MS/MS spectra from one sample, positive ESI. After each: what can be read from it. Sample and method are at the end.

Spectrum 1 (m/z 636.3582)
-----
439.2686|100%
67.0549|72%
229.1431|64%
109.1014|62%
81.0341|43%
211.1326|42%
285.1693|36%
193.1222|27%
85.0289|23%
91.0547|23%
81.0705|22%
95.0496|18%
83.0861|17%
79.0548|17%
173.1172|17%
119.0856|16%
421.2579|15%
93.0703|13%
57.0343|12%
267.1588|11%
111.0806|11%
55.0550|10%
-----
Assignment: C30H54NO13+; most likely C30H50O13 as [M+NH4]+. No structure assigned. Collision energy 27.5.
Peak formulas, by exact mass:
  439.2686: C24H39O7+
  285.1693: C15H25O5+
  267.1588: C15H23O4+
  229.1431: C12H21O4+
  211.1326: C12H19O3+
  193.1222: C12H17O2+
  173.1172: C9H17O3+
  119.0856: C9H11+
  111.0806: C7H11O+
  109.1014: C8H13+
  95.0496: C6H7O+
  93.0703: C7H9+
  91.0547: C7H7+
  85.0289: C4H5O2+
  83.0861: C6H11+
  81.0705: C6H9+
  81.0341: C5H5O+
  79.0548: C6H7+
  67.0549: C5H7+
  57.0343: C3H5O+
  55.0550: C4H7+

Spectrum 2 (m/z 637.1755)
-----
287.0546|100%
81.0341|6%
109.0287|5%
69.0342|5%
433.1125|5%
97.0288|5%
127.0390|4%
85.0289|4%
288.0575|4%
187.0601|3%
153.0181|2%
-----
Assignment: C29H33O16+; most likely C29H32O16 as [M+H]+. No structure assigned. Likely class: Flavonoids. Collision energy 27.5.
Peak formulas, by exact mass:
  433.1125: C21H21O10+
  287.0546: C15H11O6+
  127.0390: C6H7O3+
  109.0287: C6H5O2+
  97.0288: C5H5O2+
  85.0289: C4H5O2+
  81.0341: C5H5O+
  69.0342: C4H5O+
Possible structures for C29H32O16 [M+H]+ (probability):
  Kaempferol 3-(6''-acetylgalactoside) 7-rhamnoside, CC(=O)OCC1OC(Oc2c(-c3ccc(O)cc3)oc3cc(OC4OC(C)C(O)C(O)C4O)cc(O)c3c2=O)C(O)C(O)C1O: 0.18
  none of these: 0.82

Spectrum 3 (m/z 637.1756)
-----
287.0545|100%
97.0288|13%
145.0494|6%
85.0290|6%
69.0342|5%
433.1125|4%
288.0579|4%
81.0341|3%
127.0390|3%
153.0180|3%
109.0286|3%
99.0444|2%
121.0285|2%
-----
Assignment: C29H33O16+; most likely C29H32O16 as [M+H]+. No structure assigned. Likely class: Flavonoids. Collision energy 27.5.
Peak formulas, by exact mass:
  287.0545: C15H11O6+
  145.0494: C6H9O4+
  97.0288: C5H5O2+
  85.0290: C4H5O2+
  69.0342: C4H5O+
Possible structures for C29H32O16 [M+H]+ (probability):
  Kaempferol 3-(6''-acetylgalactoside) 7-rhamnoside, CC(=O)OCC1OC(Oc2c(-c3ccc(O)cc3)oc3cc(OC4OC(C)C(O)C(O)C4O)cc(O)c3c2=O)C(O)C(O)C1O: 0.18
  none of these: 0.82

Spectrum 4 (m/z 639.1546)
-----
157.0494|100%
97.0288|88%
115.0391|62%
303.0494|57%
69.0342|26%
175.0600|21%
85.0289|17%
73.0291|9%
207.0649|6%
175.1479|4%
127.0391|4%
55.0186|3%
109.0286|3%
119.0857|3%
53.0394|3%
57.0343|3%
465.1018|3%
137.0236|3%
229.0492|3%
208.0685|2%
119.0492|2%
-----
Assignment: Composition C28H31O17+; not identified further. Likely class: Flavonoids. Collision energy 27.5.
Peak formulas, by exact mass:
  303.0494: C15H11O7+
  207.0649: C11H11O4+
  175.1479: C13H19+
  175.0600: C7H11O5+
  157.0494: C7H9O4+
  115.0391: C5H7O3+
  97.0288: C5H5O2+
  85.0289: C4H5O2+
  73.0291: C3H5O2+
  69.0342: C4H5O+

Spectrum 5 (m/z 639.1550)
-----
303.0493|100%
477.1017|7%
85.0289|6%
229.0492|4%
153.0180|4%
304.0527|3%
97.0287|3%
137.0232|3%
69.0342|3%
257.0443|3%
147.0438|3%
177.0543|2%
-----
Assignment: C28H31O17+; most likely C28H30O17 as [M+H]+. No structure assigned. Likely class: Flavonoids. Collision energy 27.5.
Peak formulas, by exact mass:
  477.1017: C22H21O12+
  303.0493: C15H11O7+
  229.0492: C13H9O4+
  153.0180: C7H5O4+
  85.0289: C4H5O2+

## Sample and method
Study organism: Aconitum carmichaelii
MS platform: Q Exactive
Title: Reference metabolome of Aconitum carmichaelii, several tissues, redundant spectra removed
